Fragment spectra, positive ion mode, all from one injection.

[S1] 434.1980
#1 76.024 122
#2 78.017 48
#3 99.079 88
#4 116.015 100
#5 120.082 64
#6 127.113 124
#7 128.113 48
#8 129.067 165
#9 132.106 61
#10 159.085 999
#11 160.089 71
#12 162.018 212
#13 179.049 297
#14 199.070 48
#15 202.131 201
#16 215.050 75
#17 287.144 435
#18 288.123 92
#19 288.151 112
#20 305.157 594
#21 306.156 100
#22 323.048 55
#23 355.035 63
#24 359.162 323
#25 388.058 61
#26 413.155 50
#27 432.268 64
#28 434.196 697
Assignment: Assigned ions: 287.144 C13H23N2O3S+, 159.085 C8H15OS+, 129.067 C5H9N2O2+, 127.113 C8H15O+. Ion C18H32N3O7S+, likely [M+H]+ of C18H31N3O7S; structure open. Estimated probability 0.93. It comes off at 126 s.
Structure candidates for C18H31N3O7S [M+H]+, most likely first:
  0.19 CCCCCC(=O)CCSCC(NC(=O)CCC(N)C(=O)O)C(=O)NCC(=O)O (in silico)
  0.81 not listed

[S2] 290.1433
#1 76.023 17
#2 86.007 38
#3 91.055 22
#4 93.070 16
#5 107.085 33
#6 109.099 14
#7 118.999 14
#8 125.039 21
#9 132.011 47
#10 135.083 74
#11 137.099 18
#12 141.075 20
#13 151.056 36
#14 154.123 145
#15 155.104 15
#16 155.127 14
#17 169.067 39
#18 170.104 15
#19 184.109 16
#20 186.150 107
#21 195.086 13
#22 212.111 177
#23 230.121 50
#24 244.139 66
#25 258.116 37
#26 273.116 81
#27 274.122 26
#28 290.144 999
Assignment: Ion C13H24NO4S+, likely [M+H]+ of C13H23NO4S; structure open. Estimated probability 0.86. It comes off at 130 s.
Structure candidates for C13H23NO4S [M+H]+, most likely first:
  0.21 COC(=O)CCCCCCCC1NC(C(=O)O)CS1 (in silico)
  0.79 not listed

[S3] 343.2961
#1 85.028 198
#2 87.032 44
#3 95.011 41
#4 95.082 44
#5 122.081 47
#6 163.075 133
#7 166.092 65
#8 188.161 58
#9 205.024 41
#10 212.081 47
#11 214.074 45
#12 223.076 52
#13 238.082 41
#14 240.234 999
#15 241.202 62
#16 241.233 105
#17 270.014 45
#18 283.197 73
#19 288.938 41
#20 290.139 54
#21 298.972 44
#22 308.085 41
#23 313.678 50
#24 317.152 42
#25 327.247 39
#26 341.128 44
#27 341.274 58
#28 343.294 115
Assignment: Main product ions: 240.234 C15H30NO+, 163.075 C10H11O2+, 85.028 C4H5O2+. The ion is C19H39N2O3+. Estimated probability 0.94. It comes off at 177 s.

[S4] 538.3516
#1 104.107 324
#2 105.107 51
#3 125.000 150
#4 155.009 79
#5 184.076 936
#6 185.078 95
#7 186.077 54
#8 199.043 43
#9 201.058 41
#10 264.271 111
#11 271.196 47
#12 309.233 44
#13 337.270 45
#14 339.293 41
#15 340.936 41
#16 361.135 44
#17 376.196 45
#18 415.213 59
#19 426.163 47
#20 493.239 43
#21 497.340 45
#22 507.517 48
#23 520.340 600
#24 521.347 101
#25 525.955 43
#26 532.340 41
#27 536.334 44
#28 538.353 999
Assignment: The ion is C26H53NO8P+. Estimated probability 1.00. It comes off at 186 s.

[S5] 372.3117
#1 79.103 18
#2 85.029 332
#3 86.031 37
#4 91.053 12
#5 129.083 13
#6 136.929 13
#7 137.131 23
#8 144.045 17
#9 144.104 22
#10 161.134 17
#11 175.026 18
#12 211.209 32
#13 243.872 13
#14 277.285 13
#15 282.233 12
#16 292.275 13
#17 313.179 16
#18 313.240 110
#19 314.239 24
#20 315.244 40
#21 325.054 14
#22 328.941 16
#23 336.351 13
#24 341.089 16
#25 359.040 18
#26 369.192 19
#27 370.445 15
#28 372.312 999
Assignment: The ion is C21H42NO4+. Estimated probability 1.00. It comes off at 217 s.

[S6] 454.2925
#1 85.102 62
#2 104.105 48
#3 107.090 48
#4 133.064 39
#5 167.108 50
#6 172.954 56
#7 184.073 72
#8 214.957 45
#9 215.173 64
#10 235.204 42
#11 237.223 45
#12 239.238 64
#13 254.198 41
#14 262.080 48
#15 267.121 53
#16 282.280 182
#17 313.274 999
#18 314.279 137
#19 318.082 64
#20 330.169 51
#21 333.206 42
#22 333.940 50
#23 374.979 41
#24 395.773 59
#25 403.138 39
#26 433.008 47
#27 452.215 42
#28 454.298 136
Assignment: Fragments: 313.274 C19H37O3+, 282.280 C18H36NO+, 184.073 C5H15NO4P+. The ion is C21H45NO7P+. Estimated probability 0.98. It comes off at 236 s.

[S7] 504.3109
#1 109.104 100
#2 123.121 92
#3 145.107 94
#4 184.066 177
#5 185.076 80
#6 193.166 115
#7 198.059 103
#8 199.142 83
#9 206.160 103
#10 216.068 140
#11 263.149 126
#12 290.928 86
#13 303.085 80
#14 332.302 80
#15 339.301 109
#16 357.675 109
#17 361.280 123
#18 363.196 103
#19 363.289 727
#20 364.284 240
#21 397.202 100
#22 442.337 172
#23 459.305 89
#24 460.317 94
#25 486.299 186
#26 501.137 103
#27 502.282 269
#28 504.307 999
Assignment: Lipid: LPE 20:3 (C25H46NO7P, [M+H]+). It comes off at 244 s.

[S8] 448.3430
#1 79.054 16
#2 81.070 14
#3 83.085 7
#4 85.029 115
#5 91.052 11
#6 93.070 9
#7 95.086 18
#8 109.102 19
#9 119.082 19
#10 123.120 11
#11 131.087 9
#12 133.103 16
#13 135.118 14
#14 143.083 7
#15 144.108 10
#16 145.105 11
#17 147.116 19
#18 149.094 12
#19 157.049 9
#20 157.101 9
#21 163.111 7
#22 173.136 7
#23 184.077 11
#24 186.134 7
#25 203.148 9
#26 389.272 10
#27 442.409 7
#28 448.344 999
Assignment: The ion is C27H46NO4+. Estimated probability 0.99. It comes off at 248 s.

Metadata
Source: Mus musculus
MS platform: maXis
Study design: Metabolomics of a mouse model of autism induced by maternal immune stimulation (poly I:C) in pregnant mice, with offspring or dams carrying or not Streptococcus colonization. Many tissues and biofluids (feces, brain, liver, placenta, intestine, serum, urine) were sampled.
Material: brain
Treatment: poly I:C, no Streptococcus
Dataset: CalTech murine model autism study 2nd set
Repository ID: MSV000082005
